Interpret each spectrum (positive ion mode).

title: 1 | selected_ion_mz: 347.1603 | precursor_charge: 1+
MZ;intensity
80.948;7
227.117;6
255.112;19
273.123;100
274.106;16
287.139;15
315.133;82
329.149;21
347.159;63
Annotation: Ion formula C18H23N2O5+; adduct and structure open. Retention time: 2.6 min.
Annotated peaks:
- 347.159 = C18H23N2O5+ (precursor)
- 329.149 = C18H21N2O4+ loss of H2O
- 315.133 = C17H19N2O4+ loss of CH4O
- 287.139 = C16H19N2O3+ loss of C2H4O2
- 274.106 = C15H16NO4+ loss of C3H7NO
- 273.123 = C15H17N2O3+ loss of C3H6O2
- 255.112 = C15H15N2O2+ loss of C3H8O3

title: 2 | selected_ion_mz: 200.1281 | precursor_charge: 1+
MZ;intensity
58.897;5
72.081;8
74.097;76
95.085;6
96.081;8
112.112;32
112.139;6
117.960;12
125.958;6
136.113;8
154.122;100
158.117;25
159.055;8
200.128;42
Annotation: C10H18NO3+; most likely C10H17NO3 as [M+H]+. No structure assigned. Retention time: 3.4 min.
Annotated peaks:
- 200.128 = C10H18NO3+ (precursor)
- 158.117 = C8H16NO2+ loss of C2H2O
- 154.122 = C9H16NO+ loss of CH2O2
- 112.112 = C7H14N+ loss of C3H4O3
- 96.081 = C6H10N+
- 95.085 = C7H11+
- 74.097 = C4H12N+
- 72.081 = C4H10N+
Ranked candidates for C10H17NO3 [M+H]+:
- 15% CC(=O)CC(C)=NC(C(=O)O)C(C)C (in silico)
- 85% something else

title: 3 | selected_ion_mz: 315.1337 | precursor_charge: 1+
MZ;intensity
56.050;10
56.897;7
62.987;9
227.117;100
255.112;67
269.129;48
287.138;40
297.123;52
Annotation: C17H19N2O4+; most likely C17H18N2O4 as [M+H]+. No structure assigned. Retention time: 3.8 min.
Annotated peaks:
- 297.123 = C17H17N2O3+ loss of H2O
- 287.138 = C16H19N2O3+ loss of CO
- 269.129 = C16H17N2O2+ loss of CH2O2
- 255.112 = C15H15N2O2+ loss of C2H4O2
- 227.117 = C14H15N2O+ loss of C3H4O3
- 56.050 = C3H6N+

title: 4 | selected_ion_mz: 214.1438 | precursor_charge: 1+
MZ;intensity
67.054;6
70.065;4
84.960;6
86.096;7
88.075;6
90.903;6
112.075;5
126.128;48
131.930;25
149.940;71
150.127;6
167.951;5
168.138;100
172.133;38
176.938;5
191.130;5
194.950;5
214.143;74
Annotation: C11H20NO3+; most likely C11H19NO3 as [M+H]+. No structure assigned. Retention time: 3.9 min.
Annotated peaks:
- 214.143 = C11H20NO3+ (precursor)
- 172.133 = C9H18NO2+ loss of C2H2O
- 168.138 = C10H18NO+ loss of CH2O2
- 150.127 = C10H16N+ loss of CH2O2 + H2O
- 126.128 = C8H16N+ loss of C3H4O3
- 112.075 = C6H10NO+
- 88.075 = C4H10NO+
- 86.096 = C5H12N+
- 67.054 = C5H7+
Ranked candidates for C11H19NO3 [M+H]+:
- 30% 4-methyl-2-[[(Z)-4-oxopent-2-en-2-yl]amino]pentanoic acid, CC(=O)C=C(C)NC(CC(C)C)C(=O)O
- 70% something else

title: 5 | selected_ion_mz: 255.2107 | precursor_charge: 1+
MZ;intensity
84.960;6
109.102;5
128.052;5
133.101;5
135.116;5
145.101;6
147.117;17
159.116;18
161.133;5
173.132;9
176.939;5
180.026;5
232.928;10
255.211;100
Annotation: Ion formula C19H27+; adduct and structure open. Retention time: 3.9 min.
Annotated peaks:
- 255.211 = C19H27+ (precursor)
- 173.132 = C13H17+ loss of C6H10
- 161.133 = C12H17+ loss of C7H10
- 159.116 = C12H15+ loss of C7H12
- 147.117 = C11H15+
- 145.101 = C11H13+
- 135.116 = C10H15+
- 133.101 = C10H13+
- 109.102 = C8H13+
Ranked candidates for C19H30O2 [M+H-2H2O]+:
- 4% CC12C=CCC1C1C(O)CC3CC(O)CCC3(C)C1CC2
- 4% CC12C=CC3C(CCC4CC(O)CCC43C)C1CCC2O
- 3% Cetadiol, CC12CCC3C(CC=C4CC(O)CCC43C)C1CC(O)C2
- 89% something else

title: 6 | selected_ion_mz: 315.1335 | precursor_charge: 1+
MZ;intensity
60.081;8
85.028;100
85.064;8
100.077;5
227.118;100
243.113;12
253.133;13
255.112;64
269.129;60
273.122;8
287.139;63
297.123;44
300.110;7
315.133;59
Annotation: Ion formula C17H19N2O4+; adduct and structure open. Retention time: 4.3 min.
Annotated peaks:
- 315.133 = C17H19N2O4+ (precursor)
- 297.123 = C17H17N2O3+ loss of H2O
- 287.139 = C16H19N2O3+ loss of CO
- 273.122 = C15H17N2O3+ loss of C2H2O
- 269.129 = C16H17N2O2+ loss of CH2O2
- 255.112 = C15H15N2O2+ loss of C2H4O2
- 253.133 = C16H17N2O+ loss of CH2O3
- 243.113 = C14H15N2O2+ loss of C3H4O2
- 227.118 = C14H15N2O+ loss of C3H4O3
- 85.064 = C5H9O+
- 85.028 = C4H5O2+
- 60.081 = C3H10N+
Ranked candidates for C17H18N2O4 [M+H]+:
- 12% C=CC1=C(C)C(=O)NC1=Cc1[nH]c(C=O)c(CCC(=O)O)c1C
- 11% C=CC1=C(C)C(=Cc2[nH]c(C=O)c(CCC(=O)O)c2C)NC1=O
- 77% something else

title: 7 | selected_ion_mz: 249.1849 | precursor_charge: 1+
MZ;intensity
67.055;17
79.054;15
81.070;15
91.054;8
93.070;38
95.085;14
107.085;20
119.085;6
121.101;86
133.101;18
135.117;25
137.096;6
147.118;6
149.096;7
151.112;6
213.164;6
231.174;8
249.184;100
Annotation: Ion formula C16H25O2+; adduct and structure open. Retention time: 4.5 min.
Annotated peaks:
- 249.184 = C16H25O2+ (precursor)
- 231.174 = C16H23O+ loss of H2O
- 213.164 = C16H21+ loss of 2 H2O
- 151.112 = C10H15O+ loss of C6H10O
- 149.096 = C10H13O+
- 137.096 = C9H13O+
- 135.117 = C10H15+
- 133.101 = C10H13+
- 121.101 = C9H13+
- 119.085 = C9H11+
- 107.085 = C8H11+
- 95.085 = C7H11+
- 93.070 = C7H9+
- 91.054 = C7H7+
- 81.070 = C6H9+
- 79.054 = C6H7+
- 67.055 = C5H7+

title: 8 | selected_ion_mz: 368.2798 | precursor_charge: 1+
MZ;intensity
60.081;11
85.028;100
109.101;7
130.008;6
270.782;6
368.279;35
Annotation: Ion formula C21H38NO4+; adduct and structure open. Likely class: Fatty Acyls. Retention time: 5.3 min.
Annotated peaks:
- 368.279 = C21H38NO4+ (precursor)
- 109.101 = C8H13+
- 85.028 = C4H5O2+
- 60.081 = C3H10N+

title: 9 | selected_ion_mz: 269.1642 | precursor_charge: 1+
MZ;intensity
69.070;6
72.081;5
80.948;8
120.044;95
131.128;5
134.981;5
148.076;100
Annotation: C17H20N2O, seen as [M+H]+; assigned to 1,3-diethyldiphenylurea, CCN(C(=O)N(CC)c1ccccc1)c1ccccc1. Retention time: 5.9 min.
Annotated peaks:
- 148.076 = C9H10NO+ from *C(=O)N(CC)c1ccccc1
- 120.044 = C7H6NO+
- 72.081 = C4H10N+
- 69.070 = C5H9+
Ranked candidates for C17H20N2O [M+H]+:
- 93% 1,3-diethyldiphenylurea, CCN(C(=O)N(CC)c1ccccc1)c1ccccc1
- 7% something else

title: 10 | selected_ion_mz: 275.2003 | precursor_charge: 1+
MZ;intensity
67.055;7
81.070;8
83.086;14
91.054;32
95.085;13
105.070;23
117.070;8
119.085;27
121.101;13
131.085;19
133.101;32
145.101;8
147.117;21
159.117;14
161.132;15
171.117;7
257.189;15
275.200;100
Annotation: Ion formula C18H27O2+; adduct and structure open. Likely class: Fatty Acyls. Retention time: 5.9 min.
Annotated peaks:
- 275.200 = C18H27O2+ (precursor)
- 257.189 = C18H25O+ loss of H2O
- 171.117 = C13H15+
- 161.132 = C12H17+
- 159.117 = C12H15+
- 147.117 = C11H15+
- 145.101 = C11H13+
- 133.101 = C10H13+
- 131.085 = C10H11+
- 121.101 = C9H13+
- 119.085 = C9H11+
- 117.070 = C9H9+
- 105.070 = C8H9+
- 95.085 = C7H11+
- 91.054 = C7H7+
- 83.086 = C6H11+
- 81.070 = C6H9+
- 67.055 = C5H7+

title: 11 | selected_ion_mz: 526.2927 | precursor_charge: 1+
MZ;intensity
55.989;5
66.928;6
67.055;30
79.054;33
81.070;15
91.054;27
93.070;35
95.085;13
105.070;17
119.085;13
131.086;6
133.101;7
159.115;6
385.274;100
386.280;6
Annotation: [M+H]+ of LPE 22:6, C27H44NO7P (rule-based lipid annotation). Double-bond position and branching are not determined. Retention time: 5.9 min.
Annotated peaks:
- 385.274 = C25H37O3+
- 133.101 = C10H13+
- 131.086 = C10H11+
- 119.085 = C9H11+
- 105.070 = C8H9+
- 95.085 = C7H11+
- 93.070 = C7H9+
- 91.054 = C7H7+
- 81.070 = C6H9+
- 79.054 = C6H7+
- 67.055 = C5H7+

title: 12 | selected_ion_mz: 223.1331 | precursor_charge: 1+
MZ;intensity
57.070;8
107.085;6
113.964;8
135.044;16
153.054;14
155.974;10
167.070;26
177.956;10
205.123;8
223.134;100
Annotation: Ion formula C13H19O3+; adduct and structure open. Retention time: 6.0 min.
Annotated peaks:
- 223.134 = C13H19O3+ (precursor)
- 167.070 = C9H11O3+ loss of C4H8
- 153.054 = C8H9O3+ loss of C5H10
- 135.044 = C8H7O2+ loss of C5H12O
- 107.085 = C8H11+
- 57.070 = C4H9+

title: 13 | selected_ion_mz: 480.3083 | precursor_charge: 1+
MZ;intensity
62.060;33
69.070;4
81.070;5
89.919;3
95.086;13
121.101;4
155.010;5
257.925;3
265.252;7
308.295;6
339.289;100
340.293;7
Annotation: Fragments are those of a lysophosphatidylethanolamine. Mass fits LPE 18:1, C23H46NO7P, as [M+H]+. Retention time: 6.4 min.
Annotated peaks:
- 339.289 = C21H39O3+
- 308.295 = C20H38NO+
- 265.252 = C18H33O+
- 155.010 = C3H8O5P+
- 95.086 = C7H11+
- 81.070 = C6H9+
- 62.060 = C2H8NO+

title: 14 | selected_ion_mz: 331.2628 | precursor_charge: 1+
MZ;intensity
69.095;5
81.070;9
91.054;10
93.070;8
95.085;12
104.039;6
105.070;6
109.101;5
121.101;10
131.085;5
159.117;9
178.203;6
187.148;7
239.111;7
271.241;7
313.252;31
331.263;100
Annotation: Ion formula C22H35O2+; adduct and structure open. Retention time: 7.0 min.
Annotated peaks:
- 331.263 = C22H35O2+ (precursor)
- 313.252 = C22H33O+ loss of H2O
- 271.241 = C20H31+ loss of C2H4O2
- 187.148 = C14H19+
- 159.117 = C12H15+
- 131.085 = C10H11+
- 121.101 = C9H13+
- 109.101 = C8H13+
- 105.070 = C8H9+
- 95.085 = C7H11+
- 93.070 = C7H9+
- 91.054 = C7H7+
- 81.070 = C6H9+

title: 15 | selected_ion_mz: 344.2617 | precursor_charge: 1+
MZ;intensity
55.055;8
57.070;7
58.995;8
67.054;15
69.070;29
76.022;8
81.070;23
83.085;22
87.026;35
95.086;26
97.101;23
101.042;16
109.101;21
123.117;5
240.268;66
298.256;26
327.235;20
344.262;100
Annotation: C19H38NO2S+; most likely C19H37NO2S as [M+H]+. No structure assigned. Retention time: 7.2 min.
Annotated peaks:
- 344.262 = C19H38NO2S+ (precursor)
- 327.235 = C19H35O2S+ loss of NH3
- 298.256 = C18H36NS+ loss of CH2O2
- 240.268 = C16H34N+
- 123.117 = C9H15+
- 109.101 = C8H13+
- 101.042 = C5H9S+
- 97.101 = C7H13+
- 95.086 = C7H11+
- 87.026 = C4H7S+
- 83.085 = C6H11+
- 81.070 = C6H9+
- 76.022 = C2H6NS+
- 69.070 = C5H9+
- 67.054 = C5H7+
- 58.995 = C2H3S+
- 57.070 = C4H9+
- 55.055 = C4H7+
Ranked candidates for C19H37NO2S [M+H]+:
- 21% CCCCCCCCCCCCCCCC1NC(C(=O)O)CS1 (in silico)
- 79% something else

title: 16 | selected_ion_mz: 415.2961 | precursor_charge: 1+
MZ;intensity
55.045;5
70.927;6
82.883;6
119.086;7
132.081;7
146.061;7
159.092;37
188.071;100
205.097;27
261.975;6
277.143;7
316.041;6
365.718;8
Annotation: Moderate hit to Trp-C14:0, CCCCCCCCCCCCCC(=O)NC(Cc1c[nH]c2ccccc12)C(=O)O; C25H38N2O3 as [M+H]+. The formula is firmer than the structure. Chain isomers are possible. Retention time: 7.3 min.
Annotated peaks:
- 205.097 = C11H13N2O2+
- 188.071 = C11H10NO2+
- 159.092 = C10H11N2+
- 146.061 = C9H8NO+
- 132.081 = C9H10N+

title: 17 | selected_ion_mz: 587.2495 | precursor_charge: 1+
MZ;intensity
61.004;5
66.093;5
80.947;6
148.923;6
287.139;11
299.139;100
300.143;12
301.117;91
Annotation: Ion formula C32H35N4O7+; adduct and structure open. Retention time: 7.5 min.
Annotated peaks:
- 299.139 = C17H19N2O3+
- 287.139 = C16H19N2O3+

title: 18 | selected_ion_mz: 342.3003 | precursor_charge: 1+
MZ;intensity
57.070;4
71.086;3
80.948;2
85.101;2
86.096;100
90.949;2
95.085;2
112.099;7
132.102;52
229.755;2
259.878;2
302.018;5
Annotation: C20H40NO3+; most likely C20H39NO3 as [M+H]+. No structure assigned. Retention time: 7.5 min.
Annotated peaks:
- 132.102 = C6H14NO2+
- 86.096 = C5H12N+
Ranked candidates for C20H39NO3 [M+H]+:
- 26% Leu-C14:0, CCCCCCCCCCCCCC(=O)NC(CC(C)C)C(=O)O
- 74% something else

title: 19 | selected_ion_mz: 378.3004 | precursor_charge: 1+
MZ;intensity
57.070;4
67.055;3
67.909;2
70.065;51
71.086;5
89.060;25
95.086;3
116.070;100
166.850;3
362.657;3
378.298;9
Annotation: Ion formula C23H40NO3+; adduct and structure open. Retention time: 7.6 min.
Annotated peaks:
- 378.298 = C23H40NO3+ (precursor)
- 116.070 = C5H10NO2+
- 71.086 = C5H11+
- 70.065 = C4H8N+
- 57.070 = C4H9+

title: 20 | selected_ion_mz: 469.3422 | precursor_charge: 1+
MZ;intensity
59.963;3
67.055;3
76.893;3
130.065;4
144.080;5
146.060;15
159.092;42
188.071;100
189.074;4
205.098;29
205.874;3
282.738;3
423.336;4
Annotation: C29H45N2O3+; most likely C29H44N2O3 as [M+H]+. No structure assigned. Likely class: Carboxylic acids and derivatives. Retention time: 8.1 min.
Annotated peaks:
- 205.098 = C11H13N2O2+
- 188.071 = C11H10NO2+
- 159.092 = C10H11N2+
- 146.060 = C9H8NO+
- 144.080 = C10H10N+

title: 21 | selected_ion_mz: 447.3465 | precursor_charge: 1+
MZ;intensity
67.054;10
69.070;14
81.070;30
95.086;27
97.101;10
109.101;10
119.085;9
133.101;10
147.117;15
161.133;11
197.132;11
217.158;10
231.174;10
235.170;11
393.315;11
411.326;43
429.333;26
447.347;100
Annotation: Ion formula C28H47O4+; adduct and structure open. Retention time: 8.2 min.
Annotated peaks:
- 447.347 = C28H47O4+ (precursor)
- 411.326 = C28H43O2+ loss of 2 H2O
- 393.315 = C28H41O+ loss of 3 H2O
- 231.174 = C16H23O+
- 217.158 = C15H21O+
- 197.132 = C15H17+
- 161.133 = C12H17+
- 147.117 = C11H15+
- 133.101 = C10H13+
- 119.085 = C9H11+
- 109.101 = C8H13+
- 97.101 = C7H13+
- 95.086 = C7H11+
- 81.070 = C6H9+
- 69.070 = C5H9+
- 67.054 = C5H7+

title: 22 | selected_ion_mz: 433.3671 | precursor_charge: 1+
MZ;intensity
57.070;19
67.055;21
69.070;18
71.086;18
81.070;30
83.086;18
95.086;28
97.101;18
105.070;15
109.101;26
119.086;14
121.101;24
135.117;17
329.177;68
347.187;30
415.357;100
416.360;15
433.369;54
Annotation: Ion formula C28H49O3+; adduct and structure open. This ion alone may not settle the call. Retention time: 8.2 min.
Annotated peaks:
- 433.369 = C28H49O3+ (precursor)
- 415.357 = C28H47O2+ loss of H2O
- 135.117 = C10H15+
- 121.101 = C9H13+
- 119.086 = C9H11+
- 109.101 = C8H13+
- 105.070 = C8H9+
- 97.101 = C7H13+
- 95.086 = C7H11+
- 83.086 = C6H11+
- 81.070 = C6H9+
- 71.086 = C5H11+
- 69.070 = C5H9+
- 67.055 = C5H7+
- 57.070 = C4H9+

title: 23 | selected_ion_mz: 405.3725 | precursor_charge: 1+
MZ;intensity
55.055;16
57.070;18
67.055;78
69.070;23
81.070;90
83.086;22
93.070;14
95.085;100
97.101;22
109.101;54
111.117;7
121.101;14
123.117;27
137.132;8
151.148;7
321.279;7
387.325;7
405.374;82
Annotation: Ion formula C27H49O2+; adduct and structure open. Retention time: 8.2 min.
Annotated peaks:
- 405.374 = C27H49O2+ (precursor)
- 321.279 = C21H37O2+ loss of C6H12
- 151.148 = C11H19+
- 137.132 = C10H17+
- 123.117 = C9H15+
- 121.101 = C9H13+
- 111.117 = C8H15+
- 109.101 = C8H13+
- 97.101 = C7H13+
- 95.085 = C7H11+
- 93.070 = C7H9+
- 83.086 = C6H11+
- 81.070 = C6H9+
- 69.070 = C5H9+
- 67.055 = C5H7+
- 57.070 = C4H9+
- 55.055 = C4H7+

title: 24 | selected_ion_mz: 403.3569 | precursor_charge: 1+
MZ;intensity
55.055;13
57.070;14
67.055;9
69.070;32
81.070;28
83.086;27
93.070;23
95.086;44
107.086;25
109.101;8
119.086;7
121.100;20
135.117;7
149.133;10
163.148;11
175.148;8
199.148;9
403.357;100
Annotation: Ion formula C27H47O2+; adduct and structure open. Retention time: 8.3 min.
Annotated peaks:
- 403.357 = C27H47O2+ (precursor)
- 199.148 = C15H19+
- 175.148 = C13H19+
- 163.148 = C12H19+
- 149.133 = C11H17+
- 135.117 = C10H15+
- 121.100 = C9H13+
- 119.086 = C9H11+
- 109.101 = C8H13+
- 107.086 = C8H11+
- 95.086 = C7H11+
- 93.070 = C7H9+
- 83.086 = C6H11+
- 81.070 = C6H9+
- 69.070 = C5H9+
- 67.055 = C5H7+
- 57.070 = C4H9+
- 55.055 = C4H7+

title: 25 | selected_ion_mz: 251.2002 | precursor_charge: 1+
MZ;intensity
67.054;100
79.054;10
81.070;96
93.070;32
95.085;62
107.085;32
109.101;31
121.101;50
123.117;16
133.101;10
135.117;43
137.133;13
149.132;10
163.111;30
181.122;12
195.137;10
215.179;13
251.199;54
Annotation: Ion formula C16H27O2+; adduct and structure open. Retention time: 8.7 min.
Annotated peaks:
- 251.199 = C16H27O2+ (precursor)
- 215.179 = C16H23+ loss of 2 H2O
- 195.137 = C12H19O2+ loss of C4H8
- 181.122 = C11H17O2+ loss of C5H10
- 163.111 = C11H15O+ loss of C5H12O
- 149.132 = C11H17+
- 137.133 = C10H17+
- 135.117 = C10H15+
- 133.101 = C10H13+
- 123.117 = C9H15+
- 121.101 = C9H13+
- 109.101 = C8H13+
- 107.085 = C8H11+
- 95.085 = C7H11+
- 93.070 = C7H9+
- 81.070 = C6H9+
- 79.054 = C6H7+
- 67.054 = C5H7+

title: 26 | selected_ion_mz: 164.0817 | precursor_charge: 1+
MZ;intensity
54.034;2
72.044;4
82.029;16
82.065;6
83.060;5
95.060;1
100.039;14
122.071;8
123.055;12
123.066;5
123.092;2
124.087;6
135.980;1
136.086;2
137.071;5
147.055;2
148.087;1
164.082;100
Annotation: Ion formula C8H10N3O+; adduct and structure open. Retention time: 11.7 min.
Annotated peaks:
- 164.082 = C8H10N3O+ (precursor)
- 147.055 = C8H7N2O+ loss of NH3
- 137.071 = C7H9N2O+ loss of HCN
- 136.086 = C7H10N3+ loss of CO
- 123.055 = C6H7N2O+ loss of C2H3N
- 122.071 = C6H8N3+ loss of C2H2O
- 95.060 = C5H7N2+ loss of C3H3NO
- 83.060 = C4H7N2+ loss of C4H3NO
- 82.065 = C5H8N+ loss of C3H2N2O
- 82.029 = C4H4NO+ loss of C4H6N2
- 72.044 = C3H6NO+ loss of C5H4N2
- 54.034 = C3H4N+

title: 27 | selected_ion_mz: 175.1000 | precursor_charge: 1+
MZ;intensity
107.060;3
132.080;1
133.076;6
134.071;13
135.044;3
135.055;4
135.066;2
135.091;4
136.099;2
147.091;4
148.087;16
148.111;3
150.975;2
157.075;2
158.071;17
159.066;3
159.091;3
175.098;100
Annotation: Ion formula C9H11N4+; adduct and structure open. Retention time: 11.8 min.
Annotated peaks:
- 175.098 = C9H11N4+ (precursor)
- 159.066 = C8H7N4+ loss of CH4
- 158.071 = C9H8N3+ loss of NH3
- 148.087 = C8H10N3+ loss of HCN
- 135.091 = C8H11N2+ loss of CN2
- 135.066 = C6H7N4+ loss of C3H4
- 134.071 = C7H8N3+ loss of C2H3N
- 133.076 = C8H9N2+ loss of CH2N2
- 107.060 = C6H7N2+ loss of C3H4N2

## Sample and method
Sample origin: Homo sapiens
MS platform: Q Exactive
Study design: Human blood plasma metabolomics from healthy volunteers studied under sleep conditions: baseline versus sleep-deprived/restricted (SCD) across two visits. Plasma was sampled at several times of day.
Sample: clinical group: sleep deprivation; method: C18 positive mode Q Exactive; material: blood plasma; sampling clock time: 5:20; time: Visit1; extract: methanol-water (4:1)
Data set: ONR Primary - Human-Plasma
Repository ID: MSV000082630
